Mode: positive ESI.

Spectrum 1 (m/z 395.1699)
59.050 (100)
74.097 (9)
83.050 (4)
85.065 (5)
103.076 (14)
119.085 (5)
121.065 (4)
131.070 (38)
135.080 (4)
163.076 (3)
Likely formula C20H26O8 ([M+H]+, ion C20H27O8+). It comes off at 340 s.
Peaks: m/z 59.050 C3H7O+; m/z 83.050 C5H7O+; m/z 85.065 C5H9O+; m/z 103.076 C5H11O2+; m/z 119.085 C9H11+; m/z 131.070 C6H11O3+

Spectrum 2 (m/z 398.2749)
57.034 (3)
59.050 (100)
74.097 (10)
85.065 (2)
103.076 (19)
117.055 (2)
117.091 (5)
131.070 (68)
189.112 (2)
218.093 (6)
Likely formula C18H36O8 ([M+NH4]+, ion C18H40NO8+). It comes off at 340 s.
Ranked candidates for C18H36O8 [M+NH4]+: 0.20 CC(O)COC(C)COC(C)COC(C)COC(C)COC(C)C(=O)O (in silico); 0.03 CC(O)COC(C)COC(C)COC(C)C(=O)OC(C)COC(C)CO; 0.77 none of these
Peaks: m/z 59.050 C3H7O+; m/z 103.076 C5H11O2+; m/z 117.091 C6H13O2+; m/z 131.070 C6H11O3+

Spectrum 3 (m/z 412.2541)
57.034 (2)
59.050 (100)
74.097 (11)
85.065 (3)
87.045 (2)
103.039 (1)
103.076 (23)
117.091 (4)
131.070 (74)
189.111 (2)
Likely formula C18H34O9 ([M+NH4]+, ion C18H38NO9+). It comes off at 343 s.
Peaks: m/z 59.050 C3H7O+; m/z 103.076 C5H11O2+; m/z 117.091 C6H13O2+; m/z 131.070 C6H11O3+

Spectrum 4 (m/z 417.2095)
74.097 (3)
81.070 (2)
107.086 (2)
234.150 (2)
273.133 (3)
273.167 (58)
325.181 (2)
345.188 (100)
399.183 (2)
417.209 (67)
Likely formula C18H34O9 ([M+Na]+, ion C18H34NaO9+). It comes off at 343 s.
Ranked candidates for C18H34O9 [M+Na]+: 0.15 O=C(O)CCOCCCOCCCOCCCOCCCOCCC(=O)O (in silico); 0.08 C=CCOCCOCCOCCOCCOCCOCCOCCC(=O)O; 0.77 none of these
Peaks: m/z 273.167 C12H26NaO5+; m/z 345.188 C15H30NaO7+ (loss of C3H4O2); m/z 417.209 C18H34NaO9+ precursor

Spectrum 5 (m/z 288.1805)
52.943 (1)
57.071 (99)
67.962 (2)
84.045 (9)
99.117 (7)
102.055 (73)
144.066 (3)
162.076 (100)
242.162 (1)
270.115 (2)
Likely formula C14H25NO5 ([M+H]+, ion C14H26NO5+). It comes off at 344 s.
Peaks: m/z 57.071 C4H9+; m/z 84.045 C4H6NO+; m/z 99.117 C7H15+; m/z 102.055 C4H8NO2+; m/z 162.076 C6H12NO4+

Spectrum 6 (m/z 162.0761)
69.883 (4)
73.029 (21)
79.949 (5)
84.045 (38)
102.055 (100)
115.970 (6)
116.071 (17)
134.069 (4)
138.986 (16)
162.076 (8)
Ion formula C6H12NO4+; adduct and structure open. It comes off at 344 s.
Peaks: m/z 73.029 C3H5O2+ (loss of C3H7NO2); m/z 84.045 C4H6NO+ (loss of C2H6O3); m/z 102.055 C4H8NO2+ (loss of C2H4O2); m/z 116.071 C5H10NO2+ (loss of CH2O2); m/z 162.076 C6H12NO4+ precursor

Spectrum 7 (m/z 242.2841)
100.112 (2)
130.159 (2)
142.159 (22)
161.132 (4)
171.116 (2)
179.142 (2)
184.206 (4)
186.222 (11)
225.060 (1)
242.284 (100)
[M]+ of C16H36N: Tetrabutylammonium, CCCC[N+](CCCC)(CCCC)CCCC. Likely class: Organonitrogen compounds. It comes off at 344 s.
Ranked candidates for C16H36N [M]+: 0.92 Tetrabutylammonium, CCCC[N+](CCCC)(CCCC)CCCC; 0.08 none of these
Peaks: m/z 100.112 C6H14N+; m/z 130.159 C8H20N+; m/z 142.159 C9H20N+; m/z 184.206 C12H26N+ (loss of C4H10); m/z 186.222 C12H28N+ (loss of C4H8); m/z 242.284 C16H36N+ precursor

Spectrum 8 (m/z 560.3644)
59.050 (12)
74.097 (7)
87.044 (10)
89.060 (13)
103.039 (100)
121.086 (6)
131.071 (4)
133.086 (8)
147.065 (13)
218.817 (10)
Likely formula C25H50O12 ([M+NH4]+, ion C25H54NO12+). It comes off at 345 s.
Ranked candidates for C25H50O12 [M+NH4]+: 0.50 COCCOCCOCCOCCOCCOCCOCCOCCOCCOCC(=O)OC(C)(C)C; 0.50 none of these
Peaks: m/z 59.050 C3H7O+; m/z 87.044 C4H7O2+; m/z 89.060 C4H9O2+; m/z 103.039 C4H7O3+; m/z 121.086 C5H13O3+; m/z 131.071 C6H11O3+; m/z 133.086 C6H13O3+; m/z 147.065 C6H11O4+

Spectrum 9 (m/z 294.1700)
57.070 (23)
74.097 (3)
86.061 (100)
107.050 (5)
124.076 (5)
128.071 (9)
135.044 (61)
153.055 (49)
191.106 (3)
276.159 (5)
Ion formula C16H24NO4+; adduct and structure open. It comes off at 345 s.
Peaks: m/z 57.070 C4H9+; m/z 86.061 C4H8NO+; m/z 107.050 C7H7O+; m/z 124.076 C7H10NO+; m/z 128.071 C6H10NO2+; m/z 135.044 C8H7O2+; m/z 153.055 C8H9O3+; m/z 276.159 C16H22NO3+ (loss of H2O)

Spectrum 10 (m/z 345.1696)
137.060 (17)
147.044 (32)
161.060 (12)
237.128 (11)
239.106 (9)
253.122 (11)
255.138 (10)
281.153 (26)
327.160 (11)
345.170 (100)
Ion formula C20H25O5+; adduct and structure open. It comes off at 348 s.
Peaks: m/z 137.060 C8H9O2+; m/z 147.044 C9H7O2+; m/z 161.060 C10H9O2+; m/z 237.128 C17H17O+; m/z 253.122 C17H17O2+ (loss of C3H8O3); m/z 255.138 C17H19O2+ (loss of C3H6O3); m/z 281.153 C19H21O2+ (loss of CH2O2 + H2O); m/z 327.160 C20H23O4+ (loss of H2O); m/z 345.170 C20H25O5+ precursor

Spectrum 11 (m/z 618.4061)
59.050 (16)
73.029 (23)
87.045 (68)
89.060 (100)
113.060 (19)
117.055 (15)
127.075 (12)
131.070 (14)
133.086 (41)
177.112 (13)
Likely formula C28H56O13 ([M+NH4]+, ion C28H60NO13+). It comes off at 349 s.
Peaks: m/z 59.050 C3H7O+; m/z 73.029 C3H5O2+; m/z 87.045 C4H7O2+; m/z 89.060 C4H9O2+; m/z 113.060 C6H9O2+; m/z 117.055 C5H9O3+; m/z 127.075 C7H11O2+; m/z 131.070 C6H11O3+; m/z 133.086 C6H13O3+; m/z 177.112 C8H17O4+

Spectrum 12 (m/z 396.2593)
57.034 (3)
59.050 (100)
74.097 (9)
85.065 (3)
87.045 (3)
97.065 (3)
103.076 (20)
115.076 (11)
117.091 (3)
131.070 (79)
Likely formula C18H34O8 ([M+NH4]+, ion C18H38NO8+). It comes off at 350 s.
Peaks: m/z 59.050 C3H7O+; m/z 103.076 C5H11O2+; m/z 115.076 C6H11O2+; m/z 131.070 C6H11O3+

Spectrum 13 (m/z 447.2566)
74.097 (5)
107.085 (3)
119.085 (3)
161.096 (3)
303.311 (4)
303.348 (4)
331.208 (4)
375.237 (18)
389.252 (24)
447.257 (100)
Likely formula C20H40O9 ([M+Na]+, ion C20H40NaO9+). It comes off at 351 s.
Ranked candidates for C20H40O9 [M+Na]+: 0.30 CCC(C)COCCOCCOCCOCCOCCOCCOCCC(=O)O; 0.15 CCCCCCOCCOCCOCCOCCOCCOCCOCC(=O)O; 0.07 CCCCCOCCOCCOCCOCCOCCOCCOCCC(=O)O; 0.48 none of these
Peaks: m/z 107.085 C8H11+; m/z 119.085 C9H11+; m/z 161.096 C11H13O+; m/z 375.237 C17H36NaO7+ (loss of C3H4O2); m/z 389.252 C18H38NaO7+ (loss of C2H2O2); m/z 447.257 C20H40NaO9+ precursor

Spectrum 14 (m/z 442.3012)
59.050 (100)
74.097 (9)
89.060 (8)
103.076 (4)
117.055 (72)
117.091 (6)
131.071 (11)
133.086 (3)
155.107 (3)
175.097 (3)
Likely formula C20H40O9 ([M+NH4]+, ion C20H44NO9+). It comes off at 351 s.
Peaks: m/z 59.050 C3H7O+; m/z 89.060 C4H9O2+; m/z 103.076 C5H11O2+; m/z 117.055 C5H9O3+; m/z 117.091 C6H13O2+; m/z 131.071 C6H11O3+

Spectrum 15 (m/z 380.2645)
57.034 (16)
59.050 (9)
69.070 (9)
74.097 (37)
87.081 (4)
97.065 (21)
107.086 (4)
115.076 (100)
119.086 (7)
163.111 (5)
Ion formula C18H38NO7+; adduct and structure open. It comes off at 352 s.
Peaks: m/z 57.034 C3H5O+; m/z 59.050 C3H7O+; m/z 69.070 C5H9+; m/z 87.081 C5H11O+; m/z 97.065 C6H9O+; m/z 115.076 C6H11O2+; m/z 119.086 C9H11+; m/z 163.111 C11H15O+

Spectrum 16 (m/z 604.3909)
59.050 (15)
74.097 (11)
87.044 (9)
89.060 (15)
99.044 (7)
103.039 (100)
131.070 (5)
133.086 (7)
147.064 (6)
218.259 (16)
Likely formula C27H54O13 ([M+NH4]+, ion C27H58NO13+). It comes off at 353 s.
Ranked candidates for C27H54O13 [M+NH4]+: 0.48 COCCOCCOCCOCCOCCOCCOCCOCCOCCOCCOCC(=O)OC(C)(C)C; 0.13 CCCCCOCCOCCOCCOCCOCCOCCOCCOCCOCCOCCOCC(=O)O; 0.07 CCC(C)COCCOCCOCCOCCOCCOCCOCCOCCOCCOCCOCC(=O)O; 0.03 CCCCOCCOCCOCCOCCOCCOCCOCCOCCOCCOCCOCC(=O)OC; 0.29 none of these
Peaks: m/z 59.050 C3H7O+; m/z 87.044 C4H7O2+; m/z 89.060 C4H9O2+; m/z 99.044 C5H7O2+; m/z 103.039 C4H7O3+; m/z 131.070 C6H11O3+; m/z 133.086 C6H13O3+; m/z 147.064 C6H11O4+

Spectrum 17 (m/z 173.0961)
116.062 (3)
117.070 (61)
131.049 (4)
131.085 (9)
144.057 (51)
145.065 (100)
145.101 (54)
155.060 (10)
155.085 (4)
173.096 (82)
Ion formula C12H13O+; adduct and structure open. It comes off at 355 s.
Peaks: m/z 117.070 C9H9+ (loss of C3H4O); m/z 131.049 C9H7O+ (loss of C3H6); m/z 131.085 C10H11+ (loss of C2H2O); m/z 144.057 C10H8O+•; m/z 145.065 C10H9O+ (loss of C2H4); m/z 145.101 C11H13+ (loss of CO); m/z 155.085 C12H11+ (loss of H2O); m/z 173.096 C12H13O+ precursor

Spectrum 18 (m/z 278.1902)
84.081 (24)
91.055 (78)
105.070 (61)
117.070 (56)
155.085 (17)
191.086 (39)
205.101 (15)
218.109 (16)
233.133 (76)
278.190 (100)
Ion formula C20H24N+; adduct and structure open. It comes off at 356 s.
Peaks: m/z 84.081 C5H10N+; m/z 91.055 C7H7+; m/z 105.070 C8H9+; m/z 117.070 C9H9+; m/z 155.085 C12H11+; m/z 191.086 C15H11+ (loss of C5H13N); m/z 205.101 C16H13+ (loss of C4H11N); m/z 218.109 C17H14+•; m/z 233.133 C18H17+ (loss of C2H7N); m/z 278.190 C20H24N+ precursor

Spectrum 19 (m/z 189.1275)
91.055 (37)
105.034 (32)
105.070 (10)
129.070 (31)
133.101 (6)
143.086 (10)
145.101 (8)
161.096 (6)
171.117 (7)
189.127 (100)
Ion formula C13H17O+; adduct and structure open. It comes off at 358 s.
Peaks: m/z 91.055 C7H7+ (loss of C6H10O); m/z 105.034 C7H5O+ (loss of C6H12); m/z 105.070 C8H9+ (loss of C5H8O); m/z 129.070 C10H9+ (loss of C3H8O); m/z 133.101 C10H13+ (loss of C3H4O); m/z 143.086 C11H11+ (loss of C2H6O); m/z 145.101 C11H13+ (loss of C2H4O); m/z 161.096 C11H13O+ (loss of C2H4); m/z 171.117 C13H15+ (loss of H2O); m/z 189.127 C13H17O+ precursor

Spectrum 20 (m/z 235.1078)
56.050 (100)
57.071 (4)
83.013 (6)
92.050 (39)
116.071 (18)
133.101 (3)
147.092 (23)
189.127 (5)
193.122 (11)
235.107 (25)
Ion formula C12H15N2O3+; adduct and structure open. It comes off at 358 s.
Peaks: m/z 56.050 C3H6N+; m/z 57.071 C4H9+; m/z 83.013 C4H3O2+; m/z 92.050 C6H6N+; m/z 116.071 C5H10NO2+; m/z 147.092 C9H11N2+ (loss of C3H4O3); m/z 235.107 C12H15N2O3+ precursor

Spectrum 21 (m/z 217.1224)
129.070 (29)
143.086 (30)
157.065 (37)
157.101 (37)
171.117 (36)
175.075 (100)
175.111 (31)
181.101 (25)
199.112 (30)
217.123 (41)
Ion formula C14H17O2+; adduct and structure open. It comes off at 359 s.
Peaks: m/z 129.070 C10H9+ (loss of C4H8O2); m/z 143.086 C11H11+ (loss of C3H6O2); m/z 157.065 C11H9O+ (loss of C3H8O); m/z 157.101 C12H13+ (loss of C2H4O2); m/z 171.117 C13H15+ (loss of CH2O2); m/z 175.075 C11H11O2+ (loss of C3H6); m/z 175.111 C12H15O+ (loss of C2H2O); m/z 181.101 C14H13+ (loss of 2 H2O); m/z 199.112 C14H15O+ (loss of H2O); m/z 217.123 C14H17O2+ precursor

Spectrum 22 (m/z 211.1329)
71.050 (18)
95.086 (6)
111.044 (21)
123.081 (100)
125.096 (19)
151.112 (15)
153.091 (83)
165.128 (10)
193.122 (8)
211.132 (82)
Ion formula C12H19O3+; adduct and structure open. It comes off at 362 s.
Peaks: m/z 71.050 C4H7O+; m/z 95.086 C7H11+; m/z 111.044 C6H7O2+; m/z 123.081 C8H11O+ (loss of C4H8O2); m/z 125.096 C8H13O+ (loss of C4H6O2); m/z 151.112 C10H15O+ (loss of C2H4O2); m/z 153.091 C9H13O2+ (loss of C3H6O); m/z 165.128 C11H17O+ (loss of CH2O2); m/z 193.122 C12H17O2+ (loss of H2O); m/z 211.132 C12H19O3+ precursor

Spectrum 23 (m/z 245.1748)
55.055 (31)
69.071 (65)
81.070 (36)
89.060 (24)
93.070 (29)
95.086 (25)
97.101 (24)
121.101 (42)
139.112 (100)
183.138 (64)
Ion formula C13H25O4+; adduct and structure open. It comes off at 363 s.
Peaks: m/z 55.055 C4H7+; m/z 69.071 C5H9+; m/z 81.070 C6H9+; m/z 89.060 C4H9O2+; m/z 93.070 C7H9+; m/z 95.086 C7H11+; m/z 97.101 C7H13+; m/z 121.101 C9H13+; m/z 139.112 C9H15O+; m/z 183.138 C11H19O2+ (loss of C2H6O2)

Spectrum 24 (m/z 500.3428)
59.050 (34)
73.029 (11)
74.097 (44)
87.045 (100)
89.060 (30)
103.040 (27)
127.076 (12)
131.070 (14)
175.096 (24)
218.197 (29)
Ion formula C23H50NO10+; adduct and structure open. It comes off at 363 s.
Peaks: m/z 59.050 C3H7O+; m/z 73.029 C3H5O2+; m/z 87.045 C4H7O2+; m/z 89.060 C4H9O2+; m/z 103.040 C4H7O3+; m/z 127.076 C7H11O2+; m/z 131.070 C6H11O3+; m/z 175.096 C8H15O4+

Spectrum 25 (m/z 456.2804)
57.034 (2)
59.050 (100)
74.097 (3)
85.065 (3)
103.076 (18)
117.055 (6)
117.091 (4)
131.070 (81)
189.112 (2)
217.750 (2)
Likely formula C20H38O10 ([M+NH4]+, ion C20H42NO10+). It comes off at 365 s.
Peaks: m/z 59.050 C3H7O+; m/z 103.076 C5H11O2+; m/z 117.055 C5H9O3+; m/z 117.091 C6H13O2+; m/z 131.070 C6H11O3+

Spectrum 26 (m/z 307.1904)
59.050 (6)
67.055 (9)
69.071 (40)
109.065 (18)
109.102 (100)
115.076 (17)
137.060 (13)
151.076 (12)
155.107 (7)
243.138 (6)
Ion formula C18H27O4+; adduct and structure open. It comes off at 365 s.
Ranked candidates for C18H26O4 [M+H]+: 0.11 CC(=O)C=CC=C(C)C(=O)CC12OC1(C)CC(O)CC2(C)C; 0.89 none of these
Peaks: m/z 59.050 C3H7O+; m/z 67.055 C5H7+; m/z 69.071 C5H9+; m/z 109.065 C7H9O+; m/z 109.102 C8H13+; m/z 115.076 C6H11O2+; m/z 137.060 C8H9O2+; m/z 151.076 C9H11O2+; m/z 155.107 C9H15O2+; m/z 243.138 C16H19O2+ (loss of C2H8O2)

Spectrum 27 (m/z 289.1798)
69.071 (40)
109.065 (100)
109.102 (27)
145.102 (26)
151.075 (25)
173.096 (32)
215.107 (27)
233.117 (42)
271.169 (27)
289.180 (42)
Ion formula C18H25O3+; adduct and structure open. It comes off at 366 s.
Peaks: m/z 69.071 C5H9+; m/z 109.065 C7H9O+; m/z 109.102 C8H13+; m/z 145.102 C11H13+; m/z 151.075 C9H11O2+; m/z 173.096 C12H13O+; m/z 215.107 C14H15O2+ (loss of C4H10O); m/z 233.117 C14H17O3+ (loss of C4H8); m/z 271.169 C18H23O2+ (loss of H2O); m/z 289.180 C18H25O3+ precursor

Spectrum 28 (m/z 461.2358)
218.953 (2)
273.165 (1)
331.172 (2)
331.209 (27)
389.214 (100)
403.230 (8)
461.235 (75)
Likely formula C20H38O10 ([M+Na]+, ion C20H38NaO10+). Likely class: Carboxylic acids and derivatives. It comes off at 367 s.
Ranked candidates for C20H38O10 [M+Na]+: 0.12 CC(COC(C)COC(C)COC(C)COC(C)COC(C)C(=O)O)OCC(=O)O (in silico); 0.07 C=CCOCCOCCOCCOCCOCCOCCOCCOCCC(=O)O; 0.81 none of these
Peaks: m/z 331.209 C15H32NaO6+; m/z 389.214 C17H34NaO8+ (loss of C3H4O2); m/z 403.230 C18H36NaO8+ (loss of C2H2O2); m/z 461.235 C20H38NaO10+ precursor

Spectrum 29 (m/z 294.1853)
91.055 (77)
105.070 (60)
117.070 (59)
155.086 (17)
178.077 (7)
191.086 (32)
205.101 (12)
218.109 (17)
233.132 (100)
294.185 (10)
Ion formula C20H24NO+; adduct and structure open. Likely class: Dibenzocycloheptenes. It comes off at 367 s.
Peaks: m/z 91.055 C7H7+; m/z 105.070 C8H9+; m/z 117.070 C9H9+; m/z 155.086 C12H11+; m/z 191.086 C15H11+; m/z 205.101 C16H13+ (loss of C4H11NO); m/z 218.109 C17H14+•; m/z 233.132 C18H17+ (loss of C2H7NO); m/z 294.185 C20H24NO+ precursor

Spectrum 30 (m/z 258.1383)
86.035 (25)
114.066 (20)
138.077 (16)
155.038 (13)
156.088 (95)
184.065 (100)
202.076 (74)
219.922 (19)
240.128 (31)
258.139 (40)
Terbutrynesulfoxide, C10H19N5OS, [M+H]+, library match (level 2). SMILES CCNc1nc(NC(C)(C)C)nc(S(C)=O)n1. It comes off at 367 s.
Peaks: m/z 114.066 C4H8N3O+; m/z 138.077 C5H8N5+; m/z 155.038 C5H7N4S+; m/z 156.088 C5H10N5O+; m/z 184.065 C6H10N5S+ (loss of C4H10O); m/z 202.076 C6H12N5OS+ (loss of C4H8); m/z 240.128 C10H18N5S+ (loss of H2O); m/z 258.139 C10H20N5OS+ precursor

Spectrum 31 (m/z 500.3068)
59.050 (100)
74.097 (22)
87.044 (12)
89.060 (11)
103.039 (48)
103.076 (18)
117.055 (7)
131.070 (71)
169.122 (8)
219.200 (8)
Ion formula C22H46NO11+; adduct and structure open. It comes off at 368 s.
Peaks: m/z 59.050 C3H7O+; m/z 87.044 C4H7O2+; m/z 89.060 C4H9O2+; m/z 103.039 C4H7O3+; m/z 103.076 C5H11O2+; m/z 117.055 C5H9O3+; m/z 131.070 C6H11O3+; m/z 169.122 C10H17O2+

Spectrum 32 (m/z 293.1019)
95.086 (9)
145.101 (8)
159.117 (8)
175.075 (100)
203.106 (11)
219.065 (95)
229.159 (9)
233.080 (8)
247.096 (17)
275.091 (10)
Ion formula C15H17O6+; adduct and structure open. It comes off at 371 s.
Peaks: m/z 95.086 C7H11+; m/z 145.101 C11H13+; m/z 159.117 C12H15+; m/z 175.075 C11H11O2+; m/z 203.106 C13H15O2+ (loss of C2H2O4); m/z 219.065 C12H11O4+ (loss of C3H6O2); m/z 233.080 C13H13O4+ (loss of C2H4O2); m/z 247.096 C14H15O4+ (loss of CH2O2); m/z 275.091 C15H15O5+ (loss of H2O)

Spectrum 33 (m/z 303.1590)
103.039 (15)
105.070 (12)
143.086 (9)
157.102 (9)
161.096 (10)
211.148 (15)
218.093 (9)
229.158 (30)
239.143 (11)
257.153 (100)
Ion formula C18H23O4+; adduct and structure open. It comes off at 371 s.
Ranked candidates for C18H22O4 [M+H]+: 0.18 CCc1oc(=O)cc2c1CC1OC(=O)C3(C)CCCC2(C)C13 (in silico); 0.10 CC12CCCC1=C1OC(=O)C3CC(=O)C4OC4C3(C)C1CC2; 0.72 none of these
Peaks: m/z 103.039 C4H7O3+; m/z 105.070 C8H9+; m/z 143.086 C11H11+; m/z 157.102 C12H13+; m/z 161.096 C11H13O+; m/z 211.148 C16H19+ (loss of C2H4O4); m/z 229.158 C16H21O+ (loss of C2H2O3); m/z 239.143 C17H19O+ (loss of CH2O2 + H2O); m/z 257.153 C17H21O2+ (loss of CH2O2)

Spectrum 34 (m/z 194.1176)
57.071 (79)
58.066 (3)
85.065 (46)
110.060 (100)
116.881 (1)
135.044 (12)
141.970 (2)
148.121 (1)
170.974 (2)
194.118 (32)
Likely formula C11H15NO2 ([M+H]+, ion C11H16NO2+). It comes off at 371 s.
Ranked candidates for C11H15NO2 [M+H]+: 0.10 N-(2-hydroxyphenyl)-3-methylbutanamide, CC(C)CC(=O)Nc1ccccc1O; 0.90 none of these
Peaks: m/z 57.071 C4H9+; m/z 85.065 C5H9O+; m/z 110.060 C6H8NO+ (loss of C5H8O); m/z 135.044 C8H7O2+ (loss of C3H9N); m/z 194.118 C11H16NO2+ precursor

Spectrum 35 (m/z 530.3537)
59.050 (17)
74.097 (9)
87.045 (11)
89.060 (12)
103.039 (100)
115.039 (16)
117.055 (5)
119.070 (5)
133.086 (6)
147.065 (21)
Likely formula C24H48O11 ([M+NH4]+, ion C24H52NO11+). It comes off at 372 s.
Ranked candidates for C24H48O11 [M+NH4]+: 0.18 CCOCCOCCOCCOCCOCCOCCOCCOCCOCC(=O)OC(C)(C)C; 0.03 COCCOCCOCCOCCOCCOCCOCCOCCOCCC(=O)OC(C)(C)C; 0.79 none of these
Peaks: m/z 59.050 C3H7O+; m/z 87.045 C4H7O2+; m/z 89.060 C4H9O2+; m/z 103.039 C4H7O3+; m/z 115.039 C5H7O3+; m/z 117.055 C5H9O3+; m/z 119.070 C5H11O3+; m/z 133.086 C6H13O3+; m/z 147.065 C6H11O4+

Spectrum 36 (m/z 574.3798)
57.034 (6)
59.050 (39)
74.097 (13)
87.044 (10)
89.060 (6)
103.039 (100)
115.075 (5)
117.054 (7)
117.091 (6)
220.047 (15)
Likely formula C26H52O12 ([M+NH4]+, ion C26H56NO12+). It comes off at 375 s.
Peaks: m/z 57.034 C3H5O+; m/z 59.050 C3H7O+; m/z 87.044 C4H7O2+; m/z 89.060 C4H9O2+; m/z 103.039 C4H7O3+; m/z 115.075 C6H11O2+; m/z 117.054 C5H9O3+; m/z 117.091 C6H13O2+

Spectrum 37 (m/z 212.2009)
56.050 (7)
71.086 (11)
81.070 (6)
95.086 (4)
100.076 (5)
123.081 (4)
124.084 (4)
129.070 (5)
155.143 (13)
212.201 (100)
Likely formula C13H25NO ([M+H]+, ion C13H26NO+). It comes off at 379 s.
Ranked candidates: 0.16 N-(hydroxymethyl)dodecanamide, CCCCCCCCCCCC(=O)NCO as [M+H-H2O]+; 0.04 N-(2-hydroxyethyl)undecanamide, CCCCCCCCCCC(=O)NCCO as [M+H-H2O]+; 0.03 N-prop-2-enyldecanamide, C=CCNC(=O)CCCCCCCCC as [M+H]+; 0.77 none of these
Peaks: m/z 56.050 C3H6N+; m/z 71.086 C5H11+; m/z 81.070 C6H9+; m/z 95.086 C7H11+; m/z 100.076 C5H10NO+; m/z 155.143 C10H19O+ (loss of C3H7N); m/z 212.201 C13H26NO+ precursor

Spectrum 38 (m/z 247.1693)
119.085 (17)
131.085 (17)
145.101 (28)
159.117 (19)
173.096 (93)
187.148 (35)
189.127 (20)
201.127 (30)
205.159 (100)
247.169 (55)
Ion formula C16H23O2+; adduct and structure open. It comes off at 380 s.
Peaks: m/z 119.085 C9H11+; m/z 131.085 C10H11+; m/z 145.101 C11H13+; m/z 159.117 C12H15+ (loss of C4H8O2); m/z 173.096 C12H13O+ (loss of C4H10O); m/z 187.148 C14H19+ (loss of C2H4O2); m/z 189.127 C13H17O+ (loss of C3H6O); m/z 201.127 C14H17O+ (loss of C2H6O); m/z 205.159 C14H21O+ (loss of C2H2O); m/z 247.169 C16H23O2+ precursor

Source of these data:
Source given for the study: environmental samples
Mass spectrometer: Q Exactive HF
Preparation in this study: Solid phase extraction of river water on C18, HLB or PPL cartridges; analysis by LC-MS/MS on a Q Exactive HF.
Material: river water dissolved organic matter
Extract: HLB solid phase extraction
Dataset: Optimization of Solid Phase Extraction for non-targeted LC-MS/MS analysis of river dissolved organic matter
